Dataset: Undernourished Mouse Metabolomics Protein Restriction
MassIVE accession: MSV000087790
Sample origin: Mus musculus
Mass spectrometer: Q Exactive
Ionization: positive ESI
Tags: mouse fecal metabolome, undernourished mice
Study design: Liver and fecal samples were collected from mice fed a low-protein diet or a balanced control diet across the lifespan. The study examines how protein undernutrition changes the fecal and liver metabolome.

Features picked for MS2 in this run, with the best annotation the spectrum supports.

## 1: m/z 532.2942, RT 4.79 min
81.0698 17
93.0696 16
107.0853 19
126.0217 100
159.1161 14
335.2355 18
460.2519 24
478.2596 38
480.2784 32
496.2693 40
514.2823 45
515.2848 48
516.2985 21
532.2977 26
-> C26H46NO8S+; most likely C26H45NO8S as [M+H]+. No structure assigned. Class: Steroids and steroid derivatives.
Candidates for C26H45NO8S [M+H]+, with the chance of each: CC(CC(O)C(=O)NCCS(=O)(=O)O)C1CCC2C3C(O)CC4CC(O)CCC4(C)C3CC(O)C12C: 0.23; CC(CC(O)C(=O)NCCS(=O)(=O)O)C1CC(O)C2C3C(O)CC4CC(O)CCC4(C)C3CCC12C: 0.07; not listed: 0.70
Peak assignments: 532.2977 C26H46NO8S+ (precursor); 514.2823 C26H44NO7S+ (loss of H2O); 478.2596 C26H40NO5S+ (loss of 3 H2O); 460.2519 C26H38NO4S+ (loss of H8O4); 335.2355 C24H31O+; 159.1161 C12H15+; 126.0217 C2H8NO3S+; 107.0853 C8H11+; 93.0696 C7H9+; 81.0698 C6H9+

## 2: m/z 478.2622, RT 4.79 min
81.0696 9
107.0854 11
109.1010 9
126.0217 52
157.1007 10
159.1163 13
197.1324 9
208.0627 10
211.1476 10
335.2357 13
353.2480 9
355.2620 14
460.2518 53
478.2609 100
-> The ion is C26H40NO5S+. Class: Steroids and steroid derivatives.
Peak assignments: 478.2609 C26H40NO5S+ (precursor); 460.2518 C26H38NO4S+ (loss of H2O); 355.2620 C24H35O2+; 335.2357 C24H31O+; 211.1476 C16H19+; 208.0627 C7H14NO4S+; 197.1324 C15H17+; 159.1163 C12H15+; 157.1007 C12H13+; 126.0217 C2H8NO3S+; 109.1010 C8H13+; 107.0854 C8H11+; 81.0696 C6H9+

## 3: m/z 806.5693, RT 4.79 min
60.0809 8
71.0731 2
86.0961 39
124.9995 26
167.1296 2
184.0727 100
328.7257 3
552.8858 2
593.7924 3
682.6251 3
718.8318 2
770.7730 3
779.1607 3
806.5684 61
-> PC 38:6, C46H80NO8P, [M+H]+; phosphatidylcholine by its class-specific fragments.
Peak assignments: 806.5684 C46H81NO8P+ (precursor); 184.0727 C5H15NO4P+; 124.9995 C2H6O4P+; 86.0961 C5H12N+; 60.0809 C3H10N+

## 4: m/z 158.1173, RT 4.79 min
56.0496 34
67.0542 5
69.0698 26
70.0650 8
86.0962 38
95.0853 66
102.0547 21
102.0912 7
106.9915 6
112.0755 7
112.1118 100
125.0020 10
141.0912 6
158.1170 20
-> The ion is C8H16NO2+.
Candidates for C8H15NO2 [M+H]+, with the chance of each: 2-aminooct-4-enoic acid, CCCC=CCC(N)C(=O)O: 0.13; 2-amino-6-methylhept-5-enoic acid, CC(C)=CCCC(N)C(=O)O: 0.03; not listed: 0.84
Peak assignments: 158.1170 C8H16NO2+ (precursor); 141.0912 C8H13O2+ (loss of NH3); 112.1118 C7H14N+ (loss of CH2O2); 112.0755 C6H10NO+ (loss of C2H6O); 102.0912 C5H12NO+ (loss of C3H4O); 102.0547 C4H8NO2+ (loss of C4H8); 95.0853 C7H11+ (loss of CH5NO2); 86.0962 C5H12N+ (loss of C3H4O2); 70.0650 C4H8N+ (loss of C4H8O2); 69.0698 C5H9+ (loss of C3H7NO2); 67.0542 C5H7+ (loss of C3H9NO2); 56.0496 C3H6N+

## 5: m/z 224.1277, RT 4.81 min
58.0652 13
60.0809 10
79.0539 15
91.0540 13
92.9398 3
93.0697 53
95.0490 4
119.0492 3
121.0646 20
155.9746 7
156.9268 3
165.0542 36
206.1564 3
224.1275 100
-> The ion is C12H18NO3+.
Candidates for C12H18NO3 [M]+, with the chance of each: tyrosine betaine, C[N+](C)(C)C(Cc1ccc(O)cc1)C(=O)O: 0.10; C[N+](C)(C)CC(OC(=O)O)c1ccccc1 (in silico): 0.05; not listed: 0.85
Peak assignments: 224.1275 C12H18NO3+ (precursor); 165.0542 C9H9O3+ (loss of C3H9N); 121.0646 C8H9O+; 119.0492 C8H7O+; 95.0490 C6H7O+; 93.0697 C7H9+; 91.0540 C7H7+; 79.0539 C6H7+; 60.0809 C3H10N+; 58.0652 C3H8N+

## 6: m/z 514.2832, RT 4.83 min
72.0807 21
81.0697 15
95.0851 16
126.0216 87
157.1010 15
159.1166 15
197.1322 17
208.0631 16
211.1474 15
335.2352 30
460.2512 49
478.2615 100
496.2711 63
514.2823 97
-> The ion is C26H44NO7S+. Class: Steroids and steroid derivatives.
Peak assignments: 514.2823 C26H44NO7S+ (precursor); 496.2711 C26H42NO6S+ (loss of H2O); 478.2615 C26H40NO5S+ (loss of 2 H2O); 460.2512 C26H38NO4S+ (loss of 3 H2O); 335.2352 C24H31O+; 211.1474 C16H19+; 208.0631 C7H14NO4S+; 197.1322 C15H17+; 159.1166 C12H15+; 157.1010 C12H13+; 126.0216 C2H8NO3S+; 95.0851 C7H11+; 81.0697 C6H9+; 72.0807 C4H10N+

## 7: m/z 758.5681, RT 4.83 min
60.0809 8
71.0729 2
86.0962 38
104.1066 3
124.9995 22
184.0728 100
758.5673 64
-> PC 34:2, C42H80NO8P, [M+H]+; phosphatidylcholine by its class-specific fragments.
Peak assignments: 758.5673 C42H81NO8P+ (precursor); 184.0728 C5H15NO4P+; 124.9995 C2H6O4P+; 86.0962 C5H12N+; 60.0809 C3H10N+

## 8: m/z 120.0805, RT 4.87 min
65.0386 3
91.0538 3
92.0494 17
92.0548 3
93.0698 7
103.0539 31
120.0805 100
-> The ion is C8H10N+. Class: Organonitrogen compounds. May be an in-source fragment.
Peak assignments: 120.0805 C8H10N+ (precursor); 103.0539 C8H7+ (loss of NH3); 93.0698 C7H9+ (loss of HCN); 92.0494 C6H6N+ (loss of C2H4); 91.0538 C7H7+ (loss of CH3N); 65.0386 C5H5+ (loss of C3H5N)

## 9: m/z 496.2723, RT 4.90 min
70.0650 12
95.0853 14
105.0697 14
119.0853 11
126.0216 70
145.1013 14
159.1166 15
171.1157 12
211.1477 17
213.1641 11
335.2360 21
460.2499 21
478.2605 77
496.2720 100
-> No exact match. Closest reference: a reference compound, CC(CCC(=O)O)C1CCC2C3C(O)CC4CC(NCCS(=O)(=O)O)CCC4(C)C3CCC12C ([M+H]+ 500.3040), shifted by -4.0313 (-H4). Likely C26H41NO6S, observed as [M+H]+. Treat the relationship as a lead only.
Peak assignments: 496.2720 C26H42NO6S+ (precursor); 478.2605 C26H40NO5S+ (loss of H2O); 460.2499 C26H38NO4S+ (loss of 2 H2O); 335.2360 C24H31O+; 211.1477 C16H19+; 171.1157 C13H15+; 159.1166 C12H15+; 145.1013 C11H13+; 126.0216 C2H8NO3S+; 119.0853 C9H11+; 105.0697 C8H9+; 95.0853 C7H11+

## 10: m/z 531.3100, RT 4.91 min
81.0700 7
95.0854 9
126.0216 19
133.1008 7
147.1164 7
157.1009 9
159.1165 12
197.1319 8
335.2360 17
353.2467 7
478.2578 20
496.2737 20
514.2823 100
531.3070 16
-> Ion formula probably C26H47N2O7S+.
Candidates for C26H43NO7S [M+NH4]+, with the chance of each: CC(=CCC(=O)NCCS(=O)(=O)O)C1CCC2C3C(O)C(O)C4CC(O)CCC4(C)C3CCC12C (in silico): 0.11; CC(CC(O)C(=O)NCCS(=O)(=O)O)C1CCC2C3C(=O)CC4CC(O)CCC4(C)C3CCC12C (in silico): 0.04; not listed: 0.85
Peak assignments: 531.3070 C26H47N2O7S+ (precursor); 514.2823 C26H44NO7S+ (loss of NH3); 197.1319 C15H17+; 159.1165 C12H15+; 157.1009 C12H13+; 147.1164 C11H15+; 133.1008 C10H13+; 126.0216 C2H8NO3S+; 95.0854 C7H11+; 81.0700 C6H9+

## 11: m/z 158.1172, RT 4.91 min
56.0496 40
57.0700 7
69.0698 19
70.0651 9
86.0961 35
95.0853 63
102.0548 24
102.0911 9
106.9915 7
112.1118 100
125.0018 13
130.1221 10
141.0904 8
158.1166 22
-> The ion is C8H16NO2+.
Candidates for C8H15NO2 [M+H]+, with the chance of each: 2-aminooct-4-enoic acid, CCCC=CCC(N)C(=O)O: 0.13; 2-amino-6-methylhept-5-enoic acid, CC(C)=CCCC(N)C(=O)O: 0.03; not listed: 0.84
Peak assignments: 158.1166 C8H16NO2+ (precursor); 141.0904 C8H13O2+ (loss of NH3); 130.1221 C7H16NO+ (loss of CO); 112.1118 C7H14N+ (loss of CH2O2); 102.0911 C5H12NO+ (loss of C3H4O); 102.0548 C4H8NO2+ (loss of C4H8); 95.0853 C7H11+ (loss of CH5NO2); 86.0961 C5H12N+ (loss of C3H4O2); 70.0651 C4H8N+ (loss of C4H8O2); 69.0698 C5H9+ (loss of C3H7NO2); 57.0700 C4H9+; 56.0496 C3H6N+

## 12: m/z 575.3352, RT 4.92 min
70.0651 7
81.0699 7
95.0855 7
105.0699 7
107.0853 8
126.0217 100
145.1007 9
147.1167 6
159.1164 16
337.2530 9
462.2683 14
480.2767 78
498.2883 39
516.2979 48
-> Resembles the [M+NH4]+ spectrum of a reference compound (CC(CCC(=O)O)C1CCC2C3C(O)CC4CC(NCCS(=O)(=O)O)CCC4(C)C3CC(O)C12C, m/z 533.3255); the precursor differs by +C2H2O. So [M+NH4]+ of C28H47NO8S. Treat the relationship as a lead only.
Peak assignments: 516.2979 C26H46NO7S+ (loss of C2H5NO); 498.2883 C26H44NO6S+ (loss of C2H7NO2); 480.2767 C26H42NO5S+ (loss of C2H9NO3); 159.1164 C12H15+; 147.1167 C11H15+; 145.1007 C11H13+; 126.0217 C2H8NO3S+; 107.0853 C8H11+; 105.0699 C8H9+; 95.0855 C7H11+; 81.0699 C6H9+

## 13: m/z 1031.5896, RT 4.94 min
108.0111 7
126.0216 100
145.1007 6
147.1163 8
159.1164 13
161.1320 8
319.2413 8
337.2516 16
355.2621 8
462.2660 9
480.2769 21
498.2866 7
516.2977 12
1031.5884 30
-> The ion is C52H91N2O14S2+. Class: Steroids and steroid derivatives.
Candidates for C26H45NO7S [2M+H]+, with the chance of each: taurohyocholic acid, CC(CCC(=O)NCCS(=O)(=O)O)C1CCC2C3C(O)C(O)C4CC(O)CCC4(C)C3CCC12C: 0.30; not listed: 0.70
Peak assignments: 1031.5884 C52H91N2O14S2+ (precursor); 516.2977 C26H46NO7S+; 498.2866 C26H44NO6S+; 480.2769 C26H42NO5S+; 462.2660 C26H40NO4S+; 355.2621 C24H35O2+; 161.1320 C12H17+; 159.1164 C12H15+; 147.1163 C11H15+; 145.1007 C11H13+; 126.0216 C2H8NO3S+; 108.0111 C2H6NO2S+

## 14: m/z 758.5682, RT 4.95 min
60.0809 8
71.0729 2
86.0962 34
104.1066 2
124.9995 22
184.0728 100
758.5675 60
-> phosphatidylcholine; PC 34:2; C42H80NO8P; [M+H]+.
Peak assignments: 758.5675 C42H81NO8P+ (precursor); 184.0728 C5H15NO4P+; 124.9995 C2H6O4P+; 86.0962 C5H12N+; 60.0809 C3H10N+

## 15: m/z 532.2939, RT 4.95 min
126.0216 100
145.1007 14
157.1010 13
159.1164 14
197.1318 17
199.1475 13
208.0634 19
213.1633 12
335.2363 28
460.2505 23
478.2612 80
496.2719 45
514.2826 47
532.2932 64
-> The ion is C26H46NO8S+. Class: Steroids and steroid derivatives.
Peak assignments: 532.2932 C26H46NO8S+ (precursor); 514.2826 C26H44NO7S+ (loss of H2O); 496.2719 C26H42NO6S+ (loss of 2 H2O); 478.2612 C26H40NO5S+ (loss of 3 H2O); 460.2505 C26H38NO4S+ (loss of H8O4); 335.2363 C24H31O+; 213.1633 C16H21+; 208.0634 C7H14NO4S+; 199.1475 C15H19+; 197.1318 C15H17+; 159.1164 C12H15+; 157.1010 C12H13+; 145.1007 C11H13+; 126.0216 C2H8NO3S+

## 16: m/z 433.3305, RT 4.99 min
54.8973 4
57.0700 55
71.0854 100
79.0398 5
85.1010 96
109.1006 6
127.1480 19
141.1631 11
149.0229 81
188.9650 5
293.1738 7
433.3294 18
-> The ion is C27H45O4+. Class: Benzene and substituted derivatives.
Peak assignments: 433.3294 C27H45O4+ (precursor); 293.1738 C17H25O4+; 149.0229 C8H5O3+; 141.1631 C10H21+; 127.1480 C9H19+; 109.1006 C8H13+; 85.1010 C6H13+; 79.0398 C2H7O3+; 71.0854 C5H11+; 57.0700 C4H9+

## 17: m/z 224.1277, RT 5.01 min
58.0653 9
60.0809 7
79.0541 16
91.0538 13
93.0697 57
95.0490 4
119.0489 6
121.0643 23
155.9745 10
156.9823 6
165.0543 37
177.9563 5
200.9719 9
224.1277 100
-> The ion is C12H18NO3+.
Candidates for C12H18NO3 [M]+, with the chance of each: tyrosine betaine, C[N+](C)(C)C(Cc1ccc(O)cc1)C(=O)O: 0.10; C[N+](C)(C)CC(OC(=O)O)c1ccccc1 (in silico): 0.05; not listed: 0.85
Peak assignments: 224.1277 C12H18NO3+ (precursor); 165.0543 C9H9O3+ (loss of C3H9N); 121.0643 C8H9O+; 119.0489 C8H7O+; 95.0490 C6H7O+; 93.0697 C7H9+; 91.0538 C7H7+; 79.0541 C6H7+; 60.0809 C3H10N+; 58.0653 C3H8N+

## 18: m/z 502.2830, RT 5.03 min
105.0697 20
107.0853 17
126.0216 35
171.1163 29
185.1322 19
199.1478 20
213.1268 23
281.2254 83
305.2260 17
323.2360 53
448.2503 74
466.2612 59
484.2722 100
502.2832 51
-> The ion is C25H44NO7S+. Class: Steroids and steroid derivatives.
Peak assignments: 502.2832 C25H44NO7S+ (precursor); 484.2722 C25H42NO6S+ (loss of H2O); 466.2612 C25H40NO5S+ (loss of 2 H2O); 448.2503 C25H38NO4S+ (loss of 3 H2O); 323.2360 C23H31O+; 305.2260 C23H29+; 213.1268 C15H17O+; 199.1478 C15H19+; 185.1322 C14H17+; 171.1163 C13H15+; 126.0216 C2H8NO3S+; 107.0853 C8H11+; 105.0697 C8H9+

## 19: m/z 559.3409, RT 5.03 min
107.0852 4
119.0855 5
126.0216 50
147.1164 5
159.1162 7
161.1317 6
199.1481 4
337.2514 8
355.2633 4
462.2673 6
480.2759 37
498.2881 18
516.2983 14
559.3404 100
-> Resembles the [M+NH4]+ spectrum of a known compound (CC(CCC(=O)O)C1CCC2C3C(O)CC4CC(NCCS(=O)(=O)O)CCC4(C)C3CC(O)C12C, m/z 533.3255); the precursor differs by +C2H2. Ion C28H51N2O7S+, neutral C28H47NO7S. The scaffold is a hypothesis.
Peak assignments: 559.3404 C28H51N2O7S+ (precursor); 516.2983 C26H46NO7S+ (loss of C2H5N); 498.2881 C26H44NO6S+ (loss of C2H7NO); 480.2759 C26H42NO5S+ (loss of C2H9NO2); 462.2673 C26H40NO4S+ (loss of C2H11NO3); 337.2514 C16H37N2O3S+; 199.1481 C15H19+; 161.1317 C12H17+; 159.1162 C12H15+; 147.1164 C11H15+; 126.0216 C2H8NO3S+; 119.0855 C9H11+; 107.0852 C8H11+

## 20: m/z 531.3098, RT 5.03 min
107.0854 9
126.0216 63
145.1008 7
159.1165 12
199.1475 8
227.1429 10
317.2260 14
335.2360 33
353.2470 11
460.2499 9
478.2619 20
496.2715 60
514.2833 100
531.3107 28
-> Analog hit: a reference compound | CC(CCC(=O)O)C1CCC2C3C(O)CC4CC(NCCS(=O)(=O)O)CCC4(C)C3CC(O)C12C | [M+NH4]+ | delta -2.0157 | -H2. So [M+NH4]+ of C26H43NO7S. Reads as two fewer hydrogens (one more ring or double bond). The link is tentative.
Peak assignments: 531.3107 C26H47N2O7S+ (precursor); 514.2833 C26H44NO7S+ (loss of NH3); 496.2715 C26H42NO6S+ (loss of H2O + NH3); 478.2619 C26H40NO5S+ (loss of 2 H2O + NH3); 460.2499 C26H38NO4S+ (loss of H9NO3); 227.1429 C16H19O+; 199.1475 C15H19+; 159.1165 C12H15+; 145.1008 C11H13+; 126.0216 C2H8NO3S+; 107.0854 C8H11+

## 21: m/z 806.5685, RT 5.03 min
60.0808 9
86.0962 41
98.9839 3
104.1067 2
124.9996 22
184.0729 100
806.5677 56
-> PC 38:6, C46H80NO8P, [M+H]+; phosphatidylcholine by its class-specific fragments.
Peak assignments: 806.5677 C46H81NO8P+ (precursor); 184.0729 C5H15NO4P+; 124.9996 C2H6O4P+; 86.0962 C5H12N+; 60.0808 C3H10N+

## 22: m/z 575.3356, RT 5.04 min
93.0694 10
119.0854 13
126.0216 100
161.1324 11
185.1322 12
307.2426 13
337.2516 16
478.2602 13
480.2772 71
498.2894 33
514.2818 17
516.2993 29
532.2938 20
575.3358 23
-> C28H51N2O8S+; most likely C28H47NO8S as [M+NH4]+. No structure assigned. Class: Steroids and steroid derivatives.
Peak assignments: 575.3358 C28H51N2O8S+ (precursor); 532.2938 C26H46NO8S+ (loss of C2H5N); 516.2993 C26H46NO7S+ (loss of C2H5NO); 514.2818 C26H44NO7S+ (loss of C2H7NO); 480.2772 C26H42NO5S+ (loss of C2H9NO3); 478.2602 C26H40NO5S+ (loss of C2H11NO3); 337.2516 C16H37N2O3S+; 185.1322 C14H17+; 161.1324 C12H17+; 126.0216 C2H8NO3S+; 119.0854 C9H11+; 93.0694 C7H9+

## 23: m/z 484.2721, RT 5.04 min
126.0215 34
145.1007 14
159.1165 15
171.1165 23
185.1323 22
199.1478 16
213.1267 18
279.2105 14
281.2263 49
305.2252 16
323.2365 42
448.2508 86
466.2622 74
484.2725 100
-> The ion is C25H42NO6S+. Class: Steroids and steroid derivatives.
Peak assignments: 484.2725 C25H42NO6S+ (precursor); 466.2622 C25H40NO5S+ (loss of H2O); 448.2508 C25H38NO4S+ (loss of 2 H2O); 323.2365 C23H31O+; 305.2252 C23H29+; 281.2263 C21H29+; 213.1267 C15H17O+; 199.1478 C15H19+; 185.1323 C14H17+; 171.1165 C13H15+; 159.1165 C12H15+; 145.1007 C11H13+; 126.0215 C2H8NO3S+

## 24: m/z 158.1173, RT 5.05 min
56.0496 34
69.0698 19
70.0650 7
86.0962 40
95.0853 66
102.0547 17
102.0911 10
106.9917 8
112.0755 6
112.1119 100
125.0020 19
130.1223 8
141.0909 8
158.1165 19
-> The ion is C8H16NO2+.
Candidates for C8H15NO2 [M+H]+, with the chance of each: 2-aminooct-4-enoic acid, CCCC=CCC(N)C(=O)O: 0.13; 2-amino-6-methylhept-5-enoic acid, CC(C)=CCCC(N)C(=O)O: 0.03; not listed: 0.84
Peak assignments: 158.1165 C8H16NO2+ (precursor); 141.0909 C8H13O2+ (loss of NH3); 130.1223 C7H16NO+ (loss of CO); 112.1119 C7H14N+ (loss of CH2O2); 112.0755 C6H10NO+ (loss of C2H6O); 102.0911 C5H12NO+ (loss of C3H4O); 102.0547 C4H8NO2+ (loss of C4H8); 95.0853 C7H11+ (loss of CH5NO2); 86.0962 C5H12N+ (loss of C3H4O2); 70.0650 C4H8N+ (loss of C4H8O2); 69.0698 C5H9+ (loss of C3H7NO2); 56.0496 C3H6N+

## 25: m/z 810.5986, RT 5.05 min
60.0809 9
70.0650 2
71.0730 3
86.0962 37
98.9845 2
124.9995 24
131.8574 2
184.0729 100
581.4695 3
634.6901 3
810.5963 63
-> phosphatidylcholine; PC 38:4; C46H84NO8P; [M+H]+.
Peak assignments: 810.5963 C46H85NO8P+ (precursor); 184.0729 C5H15NO4P+; 124.9995 C2H6O4P+; 86.0962 C5H12N+; 60.0809 C3H10N+

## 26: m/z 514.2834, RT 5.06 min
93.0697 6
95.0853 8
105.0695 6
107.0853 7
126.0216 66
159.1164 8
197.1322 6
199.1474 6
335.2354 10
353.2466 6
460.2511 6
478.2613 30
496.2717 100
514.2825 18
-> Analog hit: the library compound | CC(CCC(=O)NCCS(=O)(=O)O)C1CCC2C3C=CC4CC(=O)CCC4(C)C3CC(O)C12C | [M+H]+ | delta +18.0106 | +H2O. That gives C26H44NO7S+. The link is tentative. Co-elutes with 20, which gives this ion as a fragment: possibly formed in the source.
Peak assignments: 514.2825 C26H44NO7S+ (precursor); 496.2717 C26H42NO6S+ (loss of H2O); 478.2613 C26H40NO5S+ (loss of 2 H2O); 460.2511 C26H38NO4S+ (loss of 3 H2O); 353.2466 C24H33O2+; 335.2354 C24H31O+; 199.1474 C15H19+; 197.1322 C15H17+; 159.1164 C12H15+; 126.0216 C2H8NO3S+; 107.0853 C8H11+; 105.0695 C8H9+; 95.0853 C7H11+; 93.0697 C7H9+

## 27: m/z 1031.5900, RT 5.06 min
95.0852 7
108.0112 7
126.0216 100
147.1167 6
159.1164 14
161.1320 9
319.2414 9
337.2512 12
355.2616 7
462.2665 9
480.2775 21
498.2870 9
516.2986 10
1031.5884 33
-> The ion is C52H91N2O14S2+. Class: Steroids and steroid derivatives.
Candidates for C26H45NO7S [2M+H]+, with the chance of each: taurohyocholic acid, CC(CCC(=O)NCCS(=O)(=O)O)C1CCC2C3C(O)C(O)C4CC(O)CCC4(C)C3CCC12C: 0.30; not listed: 0.70
Peak assignments: 1031.5884 C52H91N2O14S2+ (precursor); 498.2870 C26H44NO6S+; 480.2775 C26H42NO5S+; 462.2665 C26H40NO4S+; 355.2616 C24H35O2+; 161.1320 C12H17+; 159.1164 C12H15+; 147.1167 C11H15+; 126.0216 C2H8NO3S+; 108.0112 C2H6NO2S+; 95.0852 C7H11+

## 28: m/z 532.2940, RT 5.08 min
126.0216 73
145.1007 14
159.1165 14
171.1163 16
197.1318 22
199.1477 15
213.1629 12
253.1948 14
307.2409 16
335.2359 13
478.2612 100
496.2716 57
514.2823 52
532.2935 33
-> The ion is C26H46NO8S+. Class: Steroids and steroid derivatives.
Peak assignments: 532.2935 C26H46NO8S+ (precursor); 514.2823 C26H44NO7S+ (loss of H2O); 496.2716 C26H42NO6S+ (loss of 2 H2O); 478.2612 C26H40NO5S+ (loss of 3 H2O); 335.2359 C24H31O+; 307.2409 C23H31+; 253.1948 C19H25+; 213.1629 C16H21+; 199.1477 C15H19+; 197.1318 C15H17+; 171.1163 C13H15+; 159.1165 C12H15+; 145.1007 C11H13+; 126.0216 C2H8NO3S+

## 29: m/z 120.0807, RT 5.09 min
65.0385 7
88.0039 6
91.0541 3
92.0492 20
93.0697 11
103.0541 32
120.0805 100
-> The ion is C8H10N+. May be an in-source fragment.
Peak assignments: 120.0805 C8H10N+ (precursor); 103.0541 C8H7+ (loss of NH3); 93.0697 C7H9+ (loss of HCN); 92.0492 C6H6N+ (loss of C2H4); 91.0541 C7H7+ (loss of CH3N); 65.0385 C5H5+ (loss of C3H5N)

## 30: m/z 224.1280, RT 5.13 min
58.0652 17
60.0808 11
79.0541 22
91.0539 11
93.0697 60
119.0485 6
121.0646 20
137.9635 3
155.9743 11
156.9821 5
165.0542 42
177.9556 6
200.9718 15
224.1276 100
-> The ion is C12H18NO3+.
Peak assignments: 224.1276 C12H18NO3+ (precursor); 165.0542 C9H9O3+ (loss of C3H9N); 121.0646 C8H9O+; 119.0485 C8H7O+; 93.0697 C7H9+; 91.0539 C7H7+; 79.0541 C6H7+; 60.0808 C3H10N+; 58.0652 C3H8N+
